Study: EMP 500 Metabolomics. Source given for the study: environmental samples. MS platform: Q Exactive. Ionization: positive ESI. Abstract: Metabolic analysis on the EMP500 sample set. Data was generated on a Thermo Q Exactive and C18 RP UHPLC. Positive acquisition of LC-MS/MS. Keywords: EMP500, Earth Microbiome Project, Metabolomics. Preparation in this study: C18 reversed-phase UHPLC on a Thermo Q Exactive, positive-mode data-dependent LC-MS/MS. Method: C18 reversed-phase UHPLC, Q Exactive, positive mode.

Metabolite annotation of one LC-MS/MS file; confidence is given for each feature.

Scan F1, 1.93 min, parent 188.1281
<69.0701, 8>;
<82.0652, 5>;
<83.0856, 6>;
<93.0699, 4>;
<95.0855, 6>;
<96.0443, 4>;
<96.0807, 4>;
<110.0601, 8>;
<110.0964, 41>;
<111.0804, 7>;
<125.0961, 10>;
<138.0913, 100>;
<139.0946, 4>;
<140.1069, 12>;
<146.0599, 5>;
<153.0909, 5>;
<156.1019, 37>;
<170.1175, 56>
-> The ion is C9H18NO3+.
Annotated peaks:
- 69.0701 C5H9+ (loss of C4H9NO3)
- 82.0652 C5H8N+ (loss of C4H10O3)
- 83.0856 C6H11+ (loss of C3H7NO3)
- 93.0699 C7H9+ (loss of C2H9NO3)
- 95.0855 C7H11+ (loss of C2H7NO3)
- 96.0443 C5H6NO+ (loss of C4H12O2)
- 96.0807 C6H10N+ (loss of C3H8O3)
- 110.0601 C6H8NO+ (loss of C3H10O2)
- 110.0964 C7H12N+ (loss of C2H6O3)
- 111.0804 C7H11O+ (loss of C2H7NO2)
- 125.0961 C8H13O+ (loss of CH5NO2)
- 138.0913 C8H12NO+ (loss of CH6O2)
- 140.1069 C8H14NO+ (loss of CH4O2)
- 153.0909 C9H13O2+ (loss of H2O + NH3)
- 156.1019 C8H14NO2+ (loss of CH4O)
- 170.1175 C9H16NO2+ (loss of H2O)

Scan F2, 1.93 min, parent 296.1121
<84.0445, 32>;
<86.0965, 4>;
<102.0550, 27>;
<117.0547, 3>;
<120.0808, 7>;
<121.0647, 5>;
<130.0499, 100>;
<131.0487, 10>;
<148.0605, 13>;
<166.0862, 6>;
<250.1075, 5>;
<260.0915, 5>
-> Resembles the [M+H]+ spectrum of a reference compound (O=C(O)CCC(NC(=O)CCc1ccccc1)C(=O)O, m/z 280.1179); the precursor differs by +O. That gives C14H17NO6 ([M+H]+). Treat the relationship as a lead only.
Annotated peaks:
- 84.0445 C4H6NO+
- 102.0550 C4H8NO2+ (loss of C10H10O4)
- 121.0647 C8H9O+ (loss of C6H9NO5)
- 130.0499 C5H8NO3+ (loss of C9H10O3)
- 148.0605 C5H10NO4+ (loss of C9H8O2)
- 250.1075 C13H16NO4+ (loss of CH2O2)

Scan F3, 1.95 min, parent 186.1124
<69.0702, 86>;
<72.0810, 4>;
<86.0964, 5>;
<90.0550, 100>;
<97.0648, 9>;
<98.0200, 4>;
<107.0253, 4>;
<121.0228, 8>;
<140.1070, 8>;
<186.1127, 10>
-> The ion is C9H16NO3+. Likely class: Carboxylic acids and derivatives.
Annotated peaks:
- 69.0702 C5H9+ (loss of C4H7NO3)
- 86.0964 C5H12N+ (loss of C4H4O3)
- 90.0550 C3H8NO2+ (loss of C6H8O)
- 97.0648 C6H9O+ (loss of C3H7NO2)
- 140.1070 C8H14NO+ (loss of CH2O2)
- 186.1127 C9H16NO3+ (precursor)
Candidates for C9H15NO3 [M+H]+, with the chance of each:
- CCCC=CC(=O)NC(C)C(=O)O (in silico) (11%)
- other (89%)

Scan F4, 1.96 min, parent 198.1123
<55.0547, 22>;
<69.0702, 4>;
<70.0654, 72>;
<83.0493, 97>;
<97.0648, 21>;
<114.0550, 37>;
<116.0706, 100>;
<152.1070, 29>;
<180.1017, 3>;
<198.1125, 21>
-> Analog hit: a known compound | CCC=CC(=O)NC(C)C(=O)O | [M+H]+ | delta +26.0157 | +C2H2. Ion C10H16NO3+, neutral C10H15NO3. The scaffold is a hypothesis.
Annotated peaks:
- 55.0547 C4H7+ (loss of C6H9NO3)
- 69.0702 C5H9+ (loss of C5H7NO3)
- 70.0654 C4H8N+ (loss of C6H8O3)
- 83.0493 C5H7O+ (loss of C5H9NO2)
- 97.0648 C6H9O+ (loss of C4H7NO2)
- 114.0550 C5H8NO2+ (loss of C5H8O)
- 116.0706 C5H10NO2+ (loss of C5H6O)
- 152.1070 C9H14NO+ (loss of CH2O2)
- 180.1017 C10H14NO2+ (loss of H2O)
- 198.1125 C10H16NO3+ (precursor)

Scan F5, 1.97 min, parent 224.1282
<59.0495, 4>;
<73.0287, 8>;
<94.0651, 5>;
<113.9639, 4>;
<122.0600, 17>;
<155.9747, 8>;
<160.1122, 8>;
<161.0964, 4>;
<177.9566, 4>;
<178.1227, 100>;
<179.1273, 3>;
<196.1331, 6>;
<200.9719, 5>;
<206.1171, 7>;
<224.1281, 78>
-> The ion is C12H18NO3+.
Annotated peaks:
- 73.0287 C3H5O2+ (loss of C9H13NO)
- 94.0651 C6H8N+ (loss of C6H10O3)
- 122.0600 C7H8NO+ (loss of C5H10O2)
- 160.1122 C11H14N+ (loss of CH2O2 + H2O)
- 178.1227 C11H16NO+ (loss of CH2O2)
- 196.1331 C11H18NO2+ (loss of CO)
- 206.1171 C12H16NO2+ (loss of H2O)
- 224.1281 C12H18NO3+ (precursor)

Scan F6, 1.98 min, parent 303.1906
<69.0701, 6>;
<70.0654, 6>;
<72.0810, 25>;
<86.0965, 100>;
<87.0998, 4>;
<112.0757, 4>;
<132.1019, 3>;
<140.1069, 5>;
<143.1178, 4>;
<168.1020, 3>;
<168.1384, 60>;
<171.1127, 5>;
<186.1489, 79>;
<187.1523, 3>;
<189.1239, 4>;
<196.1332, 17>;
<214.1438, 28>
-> C14H27N2O5+; most likely C14H26N2O5 as [M+H]+. No structure assigned.
Annotated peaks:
- 69.0701 C5H9+
- 70.0654 C4H8N+
- 72.0810 C4H10N+
- 86.0965 C5H12N+
- 140.1069 C8H14NO+ (loss of C6H13NO4)
- 168.1384 C10H18NO+ (loss of C4H9NO4)
- 171.1127 C8H15N2O2+ (loss of C6H12O3)
- 186.1489 C10H20NO2+ (loss of C4H7NO3)
- 196.1332 C11H18NO2+ (loss of C3H9NO3)
- 214.1438 C11H20NO3+ (loss of C3H7NO2)

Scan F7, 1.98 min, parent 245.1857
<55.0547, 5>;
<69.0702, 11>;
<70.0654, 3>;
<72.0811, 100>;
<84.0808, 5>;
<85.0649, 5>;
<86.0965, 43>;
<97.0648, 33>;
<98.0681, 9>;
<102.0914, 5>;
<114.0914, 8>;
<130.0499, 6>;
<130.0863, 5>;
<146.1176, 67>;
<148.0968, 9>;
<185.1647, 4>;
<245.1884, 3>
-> C12H25N2O3+; most likely C12H24N2O3 as [M+H]+. No structure assigned.
Annotated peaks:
- 55.0547 C4H7+ (loss of C8H18N2O3)
- 69.0702 C5H9+ (loss of C7H16N2O3)
- 72.0811 C4H10N+ (loss of C8H15NO3)
- 84.0808 C5H10N+ (loss of C7H15NO3)
- 85.0649 C5H9O+ (loss of C7H16N2O2)
- 86.0965 C5H12N+ (loss of C7H13NO3)
- 97.0648 C6H9O+ (loss of C6H16N2O2)
- 102.0914 C5H12NO+ (loss of C7H13NO2)
- 114.0914 C6H12NO+ (loss of C6H13NO2)
- 130.0499 C5H8NO3+ (loss of C7H17N)
- 130.0863 C6H12NO2+ (loss of C6H13NO)
- 146.1176 C7H16NO2+ (loss of C5H9NO)
- 148.0968 C6H14NO3+ (loss of C6H11N)
- 185.1647 C10H21N2O+ (loss of C2H4O2)
- 245.1884 C12H25N2O3+ (precursor)

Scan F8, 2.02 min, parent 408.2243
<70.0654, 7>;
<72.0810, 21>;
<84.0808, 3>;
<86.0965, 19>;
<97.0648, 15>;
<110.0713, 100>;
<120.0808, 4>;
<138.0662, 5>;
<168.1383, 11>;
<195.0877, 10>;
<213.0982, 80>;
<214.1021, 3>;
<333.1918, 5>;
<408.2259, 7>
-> C19H30N5O5+; most likely C19H29N5O5 as [M+H]+. No structure assigned. Likely class: Polypeptides.
Annotated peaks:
- 70.0654 C4H8N+
- 72.0810 C4H10N+
- 86.0965 C5H12N+
- 97.0648 C6H9O+
- 110.0713 C5H8N3+
- 138.0662 C6H8N3O+
- 168.1383 C10H18NO+
- 195.0877 C8H11N4O2+
- 213.0982 C8H13N4O3+ (loss of C11H17NO2)
- 333.1918 C17H25N4O3+ (loss of C2H5NO2)
- 408.2259 C19H30N5O5+ (precursor)
Candidates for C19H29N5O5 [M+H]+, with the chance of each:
- CCCC=CC(=O)NC(C(=O)NC(Cc1cnc[nH]1)C(=O)NCC(=O)O)C(C)C (in silico) (14%)
- other (86%)

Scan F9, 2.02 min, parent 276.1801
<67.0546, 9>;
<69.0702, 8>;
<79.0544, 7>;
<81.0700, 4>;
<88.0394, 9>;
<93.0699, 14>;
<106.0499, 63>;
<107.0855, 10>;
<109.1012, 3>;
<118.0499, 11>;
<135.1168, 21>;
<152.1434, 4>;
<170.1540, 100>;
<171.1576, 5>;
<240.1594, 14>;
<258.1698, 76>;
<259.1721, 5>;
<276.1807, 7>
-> C13H26NO5+; most likely C13H25NO5 as [M+H]+. No structure assigned.
Annotated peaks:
- 67.0546 C5H7+
- 69.0702 C5H9+
- 79.0544 C6H7+ (loss of C7H19NO5)
- 88.0394 C3H6NO2+ (loss of C10H20O3)
- 93.0699 C7H9+ (loss of C6H17NO5)
- 106.0499 C3H8NO3+ (loss of C10H18O2)
- 107.0855 C8H11+ (loss of C5H15NO5)
- 118.0499 C4H8NO3+ (loss of C9H18O2)
- 135.1168 C10H15+ (loss of C3H11NO5)
- 170.1540 C10H20NO+ (loss of C3H6O4)
- 240.1594 C13H22NO3+ (loss of 2 H2O)
- 258.1698 C13H24NO4+ (loss of H2O)
- 276.1807 C13H26NO5+ (precursor)

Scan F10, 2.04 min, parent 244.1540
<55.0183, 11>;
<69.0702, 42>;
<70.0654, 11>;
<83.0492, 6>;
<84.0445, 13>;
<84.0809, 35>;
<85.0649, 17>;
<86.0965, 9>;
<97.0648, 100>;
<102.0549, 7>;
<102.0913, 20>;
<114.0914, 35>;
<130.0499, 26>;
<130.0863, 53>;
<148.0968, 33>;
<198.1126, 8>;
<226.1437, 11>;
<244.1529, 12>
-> The ion is C12H22NO4+.
Annotated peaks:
- 55.0183 C3H3O+ (loss of C9H19NO3)
- 69.0702 C5H9+ (loss of C7H13NO4)
- 70.0654 C4H8N+ (loss of C8H14O4)
- 83.0492 C5H7O+ (loss of C7H15NO3)
- 84.0445 C4H6NO+ (loss of C8H16O3)
- 84.0809 C5H10N+ (loss of C7H12O4)
- 85.0649 C5H9O+ (loss of C7H13NO3)
- 86.0965 C5H12N+ (loss of C7H10O4)
- 97.0648 C6H9O+ (loss of C6H13NO3)
- 102.0549 C4H8NO2+ (loss of C8H14O2)
- 102.0913 C5H12NO+ (loss of C7H10O3)
- 114.0914 C6H12NO+ (loss of C6H10O3)
- 130.0499 C5H8NO3+ (loss of C7H14O)
- 130.0863 C6H12NO2+ (loss of C6H10O2)
- 148.0968 C6H14NO3+ (loss of C6H8O)
- 198.1126 C10H16NO3+ (loss of C2H6O)
- 226.1437 C12H20NO3+ (loss of H2O)
- 244.1529 C12H22NO4+ (precursor)

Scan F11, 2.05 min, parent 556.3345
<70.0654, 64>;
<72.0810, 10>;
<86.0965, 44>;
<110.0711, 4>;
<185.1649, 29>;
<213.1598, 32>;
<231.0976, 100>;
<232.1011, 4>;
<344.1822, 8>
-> C26H46N5O8+; most likely C26H45N5O8 as [M+H]+. No structure assigned. Likely class: Polypeptides.
Annotated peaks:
- 70.0654 C4H8N+
- 72.0810 C4H10N+
- 86.0965 C5H12N+
- 185.1649 C10H21N2O+
- 213.1598 C11H21N2O2+
- 231.0976 C9H15N2O5+
- 344.1822 C15H26N3O6+

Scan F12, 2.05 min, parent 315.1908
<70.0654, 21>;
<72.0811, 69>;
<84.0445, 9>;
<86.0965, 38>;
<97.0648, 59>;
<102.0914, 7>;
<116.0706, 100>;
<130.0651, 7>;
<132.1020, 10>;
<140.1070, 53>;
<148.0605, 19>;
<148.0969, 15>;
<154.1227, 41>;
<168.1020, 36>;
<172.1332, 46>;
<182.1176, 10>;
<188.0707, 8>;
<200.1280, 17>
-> C15H27N2O5+; most likely C15H26N2O5 as [M+H]+. No structure assigned.
Annotated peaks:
- 70.0654 C4H8N+
- 72.0811 C4H10N+
- 84.0445 C4H6NO+
- 86.0965 C5H12N+
- 97.0648 C6H9O+
- 102.0914 C5H12NO+
- 116.0706 C5H10NO2+ (loss of C10H17NO3)
- 130.0651 C9H8N+ (loss of C6H19NO5)
- 132.1020 C6H14NO2+ (loss of C9H13NO3)
- 140.1070 C8H14NO+ (loss of C7H13NO4)
- 148.0605 C5H10NO4+ (loss of C10H17NO)
- 148.0969 C6H14NO3+ (loss of C9H13NO2)
- 154.1227 C9H16NO+ (loss of C6H11NO4)
- 168.1020 C9H14NO2+ (loss of C6H13NO3)
- 172.1332 C9H18NO2+ (loss of C6H9NO3)
- 182.1176 C10H16NO2+ (loss of C5H11NO3)
- 200.1280 C10H18NO3+ (loss of C5H9NO2)

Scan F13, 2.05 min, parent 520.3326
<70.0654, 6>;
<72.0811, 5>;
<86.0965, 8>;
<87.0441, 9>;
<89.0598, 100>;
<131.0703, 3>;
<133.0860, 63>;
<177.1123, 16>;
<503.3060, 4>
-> The ion is C22H50NO12+. Likely class: Organooxygen compounds.
Annotated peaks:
- 87.0441 C4H7O2+
- 89.0598 C4H9O2+
- 133.0860 C6H13O3+
- 177.1123 C8H17O4+
- 503.3060 C22H47O12+ (loss of NH3)

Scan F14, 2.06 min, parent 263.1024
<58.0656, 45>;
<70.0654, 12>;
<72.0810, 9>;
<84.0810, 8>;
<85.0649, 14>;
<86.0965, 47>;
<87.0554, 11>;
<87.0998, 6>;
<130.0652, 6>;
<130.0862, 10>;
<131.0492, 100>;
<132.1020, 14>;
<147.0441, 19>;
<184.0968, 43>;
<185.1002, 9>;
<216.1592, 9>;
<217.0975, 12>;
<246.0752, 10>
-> C13H15N2O4+; most likely C13H14N2O4 as [M+H]+. No structure assigned.
Annotated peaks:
- 58.0656 C3H8N+
- 70.0654 C4H8N+ (loss of C9H7NO4)
- 72.0810 C4H10N+ (loss of C9H5NO4)
- 84.0810 C5H10N+ (loss of C8H5NO4)
- 85.0649 C5H9O+ (loss of C8H6N2O3)
- 87.0554 C3H7N2O+ (loss of C10H8O3)
- 130.0652 C9H8N+ (loss of C4H7NO4)
- 131.0492 C9H7O+ (loss of C4H8N2O3)
- 147.0441 C9H7O2+ (loss of C4H8N2O2)
- 217.0975 C12H13N2O2+ (loss of CH2O2)
- 246.0752 C13H12NO4+ (loss of NH3)
Candidates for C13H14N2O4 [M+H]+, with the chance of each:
- NC(=O)CC(NC(=O)C=Cc1ccccc1)C(=O)O (in silico) (12%)
- other (88%)

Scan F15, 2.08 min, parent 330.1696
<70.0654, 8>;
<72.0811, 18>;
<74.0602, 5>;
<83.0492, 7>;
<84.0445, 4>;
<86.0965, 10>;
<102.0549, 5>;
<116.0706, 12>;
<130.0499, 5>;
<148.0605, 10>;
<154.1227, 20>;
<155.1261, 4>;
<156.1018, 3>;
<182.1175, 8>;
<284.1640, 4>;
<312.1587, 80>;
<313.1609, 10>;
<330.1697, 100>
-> C19H24NO4+; most likely C19H23NO4 as [M+H]+. No structure assigned.
Annotated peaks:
- 70.0654 C4H8N+
- 72.0811 C4H10N+
- 74.0602 C3H8NO+
- 83.0492 C5H7O+
- 84.0445 C4H6NO+
- 86.0965 C5H12N+
- 102.0549 C4H8NO2+
- 116.0706 C5H10NO2+
- 130.0499 C5H8NO3+
- 148.0605 C5H10NO4+ (loss of C14H14)
- 154.1227 C9H16NO+ (loss of C10H8O3)
- 182.1175 C10H16NO2+ (loss of C9H8O2)
- 284.1640 C18H22NO2+ (loss of CH2O2)
- 312.1587 C19H22NO3+ (loss of H2O)
- 330.1697 C19H24NO4+ (precursor)

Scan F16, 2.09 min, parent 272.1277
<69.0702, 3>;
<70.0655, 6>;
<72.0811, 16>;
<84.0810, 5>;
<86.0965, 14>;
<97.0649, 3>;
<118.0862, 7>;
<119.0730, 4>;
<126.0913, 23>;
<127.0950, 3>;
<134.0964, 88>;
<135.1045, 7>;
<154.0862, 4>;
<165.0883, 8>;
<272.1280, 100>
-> C16H18NO3+; most likely C16H17NO3 as [M+H]+. No structure assigned.
Annotated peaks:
- 70.0655 C4H8N+
- 72.0811 C4H10N+
- 84.0810 C5H10N+ (loss of C11H8O3)
- 86.0965 C5H12N+ (loss of C11H6O3)
- 118.0862 C5H12NO2+ (loss of C11H6O)
- 126.0913 C7H12NO+ (loss of C9H6O2)
- 134.0964 C9H12N+ (loss of C7H6O3)
- 154.0862 C8H12NO2+ (loss of C8H6O)
- 272.1280 C16H18NO3+ (precursor)

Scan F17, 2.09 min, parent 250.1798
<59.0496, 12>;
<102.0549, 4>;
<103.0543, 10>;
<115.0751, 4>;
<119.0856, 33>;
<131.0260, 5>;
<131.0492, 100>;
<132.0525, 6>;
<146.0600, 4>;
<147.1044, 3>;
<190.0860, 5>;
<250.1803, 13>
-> The ion is C15H24NO2+.
Annotated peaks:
- 59.0496 C3H7O+ (loss of C12H17NO)
- 102.0549 C4H8NO2+ (loss of C11H16)
- 103.0543 C8H7+ (loss of C7H17NO2)
- 119.0856 C9H11+ (loss of C6H13NO2)
- 131.0492 C9H7O+ (loss of C6H17NO)
- 250.1803 C15H24NO2+ (precursor)

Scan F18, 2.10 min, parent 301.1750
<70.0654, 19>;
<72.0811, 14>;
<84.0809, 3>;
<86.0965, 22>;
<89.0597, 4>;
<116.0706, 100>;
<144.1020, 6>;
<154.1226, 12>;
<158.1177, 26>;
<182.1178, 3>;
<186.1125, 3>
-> C14H25N2O5+; most likely C14H24N2O5 as [M+H]+. No structure assigned.
Annotated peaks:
- 70.0654 C4H8N+
- 72.0811 C4H10N+
- 86.0965 C5H12N+
- 116.0706 C5H10NO2+ (loss of C9H15NO3)
- 144.1020 C7H14NO2+ (loss of C7H11NO3)
- 154.1226 C9H16NO+ (loss of C5H9NO4)
- 158.1177 C8H16NO2+ (loss of C6H9NO3)
Candidates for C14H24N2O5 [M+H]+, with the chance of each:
- CCC(C)C(NC(=O)C(C)O)C(=O)N1CCCC1C(=O)O (in silico) (14%)
- other (86%)

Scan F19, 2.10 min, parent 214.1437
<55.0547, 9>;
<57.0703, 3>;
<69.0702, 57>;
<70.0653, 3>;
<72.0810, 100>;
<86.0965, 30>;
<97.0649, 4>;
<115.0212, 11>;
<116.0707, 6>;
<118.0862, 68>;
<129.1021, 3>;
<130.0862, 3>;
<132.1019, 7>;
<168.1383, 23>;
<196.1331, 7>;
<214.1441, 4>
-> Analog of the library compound (CCCCC(=O)NC(CCC)C(=O)O); mass difference +12.0000, +C. That gives C11H19NO3 ([M+H]+). The link is tentative.
Annotated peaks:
- 55.0547 C4H7+ (loss of C7H13NO3)
- 57.0703 C4H9+ (loss of C7H11NO3)
- 69.0702 C5H9+ (loss of C6H11NO3)
- 70.0653 C4H8N+ (loss of C7H12O3)
- 72.0810 C4H10N+ (loss of C7H10O3)
- 86.0965 C5H12N+ (loss of C6H8O3)
- 97.0649 C6H9O+ (loss of C5H11NO2)
- 118.0862 C5H12NO2+ (loss of C6H8O)
- 130.0862 C6H12NO2+ (loss of C5H8O)
- 168.1383 C10H18NO+ (loss of CH2O2)
- 196.1331 C11H18NO2+ (loss of H2O)
- 214.1441 C11H20NO3+ (precursor)

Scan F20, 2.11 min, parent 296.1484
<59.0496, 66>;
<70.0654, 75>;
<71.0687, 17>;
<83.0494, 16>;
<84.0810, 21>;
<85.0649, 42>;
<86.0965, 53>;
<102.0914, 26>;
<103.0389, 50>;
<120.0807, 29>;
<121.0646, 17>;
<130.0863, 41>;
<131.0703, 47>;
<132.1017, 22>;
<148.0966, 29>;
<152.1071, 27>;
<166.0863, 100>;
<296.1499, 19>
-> C15H22NO5+; most likely C15H21NO5 as [M+H]+. No structure assigned.
Annotated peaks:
- 59.0496 C3H7O+
- 70.0654 C4H8N+
- 83.0494 C5H7O+
- 84.0810 C5H10N+
- 85.0649 C5H9O+
- 86.0965 C5H12N+
- 102.0914 C5H12NO+ (loss of C10H10O4)
- 103.0389 C4H7O3+ (loss of C11H15NO2)
- 120.0807 C8H10N+ (loss of C7H12O5)
- 121.0646 C8H9O+ (loss of C7H13NO4)
- 130.0863 C6H12NO2+ (loss of C9H10O3)
- 131.0703 C6H11O3+ (loss of C9H11NO2)
- 132.1017 C6H14NO2+ (loss of C9H8O3)
- 148.0966 C6H14NO3+ (loss of C9H8O2)
- 152.1071 C9H14NO+ (loss of C6H8O4)
- 166.0863 C9H12NO2+ (loss of C6H10O3)
- 296.1499 C15H22NO5+ (precursor)

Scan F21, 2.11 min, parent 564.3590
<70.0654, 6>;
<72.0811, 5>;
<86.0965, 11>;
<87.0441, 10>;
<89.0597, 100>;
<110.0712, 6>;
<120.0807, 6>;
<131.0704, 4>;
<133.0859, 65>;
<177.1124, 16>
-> The ion is C24H54NO13+. Likely class: Organooxygen compounds.
Annotated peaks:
- 87.0441 C4H7O2+
- 89.0597 C4H9O2+
- 133.0859 C6H13O3+
- 177.1124 C8H17O4+

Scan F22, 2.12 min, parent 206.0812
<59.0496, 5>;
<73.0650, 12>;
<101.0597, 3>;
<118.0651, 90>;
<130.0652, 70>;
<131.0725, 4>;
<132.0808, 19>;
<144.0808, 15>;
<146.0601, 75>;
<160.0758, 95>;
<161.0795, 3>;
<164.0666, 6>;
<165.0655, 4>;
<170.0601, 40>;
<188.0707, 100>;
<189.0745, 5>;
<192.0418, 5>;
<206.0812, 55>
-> Putatively Indolelactic acid (C11H11NO3, [M+H]+): c1cccc2c(CC(O)C(=O)O)c[nH]c12. Belongs to Indoles and derivatives.
Annotated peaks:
- 118.0651 C8H8N+ (loss of C3H4O3)
- 130.0652 C9H8N+ indolylmethyl (quinolinium)
- 132.0808 C9H10N+ (loss of C2H2O3)
- 144.0808 C10H10N+ (loss of CH2O3)
- 146.0601 C9H8NO+ (loss of C2H4O2)
- 160.0758 C10H10NO+ (loss of CH2O2)
- 170.0601 C11H8NO+ (loss of 2 H2O)
- 188.0707 C11H10NO2+ (loss of H2O)
- 206.0812 C11H12NO3+ (precursor)

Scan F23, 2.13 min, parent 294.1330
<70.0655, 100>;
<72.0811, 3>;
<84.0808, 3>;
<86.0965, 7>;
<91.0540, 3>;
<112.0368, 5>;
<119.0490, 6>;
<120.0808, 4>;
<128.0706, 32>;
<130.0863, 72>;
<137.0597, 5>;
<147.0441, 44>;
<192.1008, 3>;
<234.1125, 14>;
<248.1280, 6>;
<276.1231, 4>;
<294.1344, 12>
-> C15H20NO5+; most likely C15H19NO5 as [M+H]+. No structure assigned. Likely class: Carboxylic acids and derivatives.
Annotated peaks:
- 70.0655 C4H8N+
- 86.0965 C5H12N+
- 119.0490 C8H7O+ (loss of C7H13NO4)
- 120.0808 C8H10N+ (loss of C7H10O5)
- 128.0706 C6H10NO2+ (loss of C9H10O3)
- 130.0863 C6H12NO2+ (loss of C9H8O3)
- 137.0597 C8H9O2+ (loss of C7H11NO3)
- 147.0441 C9H7O2+ (loss of C6H13NO3)
- 234.1125 C13H16NO3+ (loss of C2H4O2)
- 248.1280 C14H18NO3+ (loss of CH2O2)
- 294.1344 C15H20NO5+ (precursor)

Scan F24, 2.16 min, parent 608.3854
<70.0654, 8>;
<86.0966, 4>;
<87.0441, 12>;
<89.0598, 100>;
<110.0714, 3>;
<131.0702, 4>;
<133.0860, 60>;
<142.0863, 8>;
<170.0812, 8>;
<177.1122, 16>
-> The ion is C26H58NO14+.
Annotated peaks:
- 87.0441 C4H7O2+
- 89.0598 C4H9O2+
- 133.0860 C6H13O3+
- 170.0812 C8H12NO3+
- 177.1122 C8H17O4+

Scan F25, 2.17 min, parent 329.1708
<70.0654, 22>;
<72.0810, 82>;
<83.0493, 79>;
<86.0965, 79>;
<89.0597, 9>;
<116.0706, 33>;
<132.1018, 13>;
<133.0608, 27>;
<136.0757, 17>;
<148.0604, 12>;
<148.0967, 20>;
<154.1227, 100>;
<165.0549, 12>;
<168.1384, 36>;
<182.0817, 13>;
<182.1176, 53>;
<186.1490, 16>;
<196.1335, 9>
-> C15H25N2O6+; most likely C15H24N2O6 as [M+H]+. No structure assigned. Likely class: Carboxylic acids and derivatives.
Annotated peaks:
- 70.0654 C4H8N+
- 72.0810 C4H10N+
- 83.0493 C5H7O+
- 86.0965 C5H12N+
- 89.0597 C4H9O2+
- 116.0706 C5H10NO2+
- 132.1018 C6H14NO2+ (loss of C9H11NO4)
- 133.0608 C4H9N2O3+ (loss of C11H16O3)
- 136.0757 C8H10NO+ (loss of C7H15NO5)
- 148.0604 C5H10NO4+ (loss of C10H15NO2)
- 148.0967 C6H14NO3+ (loss of C9H11NO3)
- 154.1227 C9H16NO+ (loss of C6H9NO5)
- 165.0549 C9H9O3+ (loss of C6H16N2O3)
- 168.1384 C10H18NO+ (loss of C5H7NO5)
- 182.0817 C9H12NO3+ (loss of C6H13NO3)
- 182.1176 C10H16NO2+ (loss of C5H9NO4)
- 186.1490 C10H20NO2+ (loss of C5H5NO4)
- 196.1335 C11H18NO2+ (loss of C4H7NO4)

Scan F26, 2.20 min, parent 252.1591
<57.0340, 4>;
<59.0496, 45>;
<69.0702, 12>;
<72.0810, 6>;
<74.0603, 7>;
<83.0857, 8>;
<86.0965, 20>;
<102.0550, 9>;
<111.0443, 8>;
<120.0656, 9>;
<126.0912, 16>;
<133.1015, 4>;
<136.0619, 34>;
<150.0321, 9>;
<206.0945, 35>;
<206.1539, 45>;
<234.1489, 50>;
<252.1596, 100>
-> C14H22NO3+; most likely C14H21NO3 as [M+H]+. No structure assigned.
Annotated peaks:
- 57.0340 C3H5O+ (loss of C11H17NO2)
- 59.0496 C3H7O+ (loss of C11H15NO2)
- 69.0702 C5H9+ (loss of C9H13NO3)
- 72.0810 C4H10N+ (loss of C10H12O3)
- 74.0603 C3H8NO+ (loss of C11H14O2)
- 83.0857 C6H11+ (loss of C8H11NO3)
- 86.0965 C5H12N+ (loss of C9H10O3)
- 102.0550 C4H8NO2+ (loss of C10H14O)
- 111.0443 C6H7O2+ (loss of C8H15NO)
- 120.0656 C4H10NO3+ (loss of C10H12)
- 126.0912 C7H12NO+ (loss of C7H10O2)
- 133.1015 C10H13+ (loss of C4H9NO3)
- 150.0321 C8H6O3+•
- 206.0945 C12H14O3+•
- 206.1539 C13H20NO+ (loss of CH2O2)
- 234.1489 C14H20NO2+ (loss of H2O)
- 252.1596 C14H22NO3+ (precursor)

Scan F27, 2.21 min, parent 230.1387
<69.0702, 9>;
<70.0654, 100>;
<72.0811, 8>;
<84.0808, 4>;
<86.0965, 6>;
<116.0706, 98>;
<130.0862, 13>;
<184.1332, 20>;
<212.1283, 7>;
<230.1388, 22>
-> C11H20NO4+; most likely C11H19NO4 as [M+H]+. No structure assigned. Likely class: Carboxylic acids and derivatives.
Annotated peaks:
- 69.0702 C5H9+ (loss of C6H11NO4)
- 70.0654 C4H8N+ (loss of C7H12O4)
- 72.0811 C4H10N+ (loss of C7H10O4)
- 84.0808 C5H10N+ (loss of C6H10O4)
- 86.0965 C5H12N+ (loss of C6H8O4)
- 116.0706 C5H10NO2+ (loss of C6H10O2)
- 130.0862 C6H12NO2+ (loss of C5H8O2)
- 184.1332 C10H18NO2+ (loss of CH2O2)
- 212.1283 C11H18NO3+ (loss of H2O)
- 230.1388 C11H20NO4+ (precursor)
Candidates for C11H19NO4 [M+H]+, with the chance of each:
- CCCC(O)CC(=O)N1CCCC1C(=O)O (in silico) (9%)
- CC(C)CC(O)C(=O)N1CCCC1C(=O)O (in silico) (5%)
- other (86%)

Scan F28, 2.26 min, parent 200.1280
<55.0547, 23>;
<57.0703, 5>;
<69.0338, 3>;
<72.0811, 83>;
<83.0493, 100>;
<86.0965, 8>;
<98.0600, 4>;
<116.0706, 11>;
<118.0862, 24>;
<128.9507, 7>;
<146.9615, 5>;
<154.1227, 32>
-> C10H18NO3+; most likely C10H17NO3 as [M+H]+. No structure assigned. Likely class: Carboxylic acids and derivatives.
Annotated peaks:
- 55.0547 C4H7+ (loss of C6H11NO3)
- 57.0703 C4H9+ (loss of C6H9NO3)
- 72.0811 C4H10N+ (loss of C6H8O3)
- 83.0493 C5H7O+ (loss of C5H11NO2)
- 86.0965 C5H12N+ (loss of C5H6O3)
- 98.0600 C5H8NO+ (loss of C5H10O2)
- 116.0706 C5H10NO2+ (loss of C5H8O)
- 118.0862 C5H12NO2+ (loss of C5H6O)
- 154.1227 C9H16NO+ (loss of CH2O2)

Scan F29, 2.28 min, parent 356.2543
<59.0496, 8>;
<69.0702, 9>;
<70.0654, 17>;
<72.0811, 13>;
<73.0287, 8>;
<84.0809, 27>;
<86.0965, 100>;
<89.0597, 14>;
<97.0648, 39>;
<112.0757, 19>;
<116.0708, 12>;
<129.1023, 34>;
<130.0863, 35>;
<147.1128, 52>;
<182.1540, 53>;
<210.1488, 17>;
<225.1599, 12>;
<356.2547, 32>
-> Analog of isoleucylisoleucyllysine (CCC(C)C(N)C(=O)NC(C(=O)NC(CCCCN)C(=O)O)C(C)CC); mass difference -17.0265, -H3N. Ion formula C18H34N3O4+. Treat the relationship as a lead only.
Annotated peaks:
- 69.0702 C5H9+
- 70.0654 C4H8N+
- 72.0811 C4H10N+
- 84.0809 C5H10N+
- 86.0965 C5H12N+
- 112.0757 C6H10NO+
- 116.0708 C5H10NO2+
- 129.1023 C6H13N2O+
- 130.0863 C6H12NO2+
- 147.1128 C6H15N2O2+
- 182.1540 C11H20NO+ (loss of C7H14N2O3)
- 210.1488 C12H20NO2+ (loss of C6H14N2O2)
- 225.1599 C12H21N2O2+ (loss of C6H13NO2)
- 356.2547 C18H34N3O4+ (precursor)
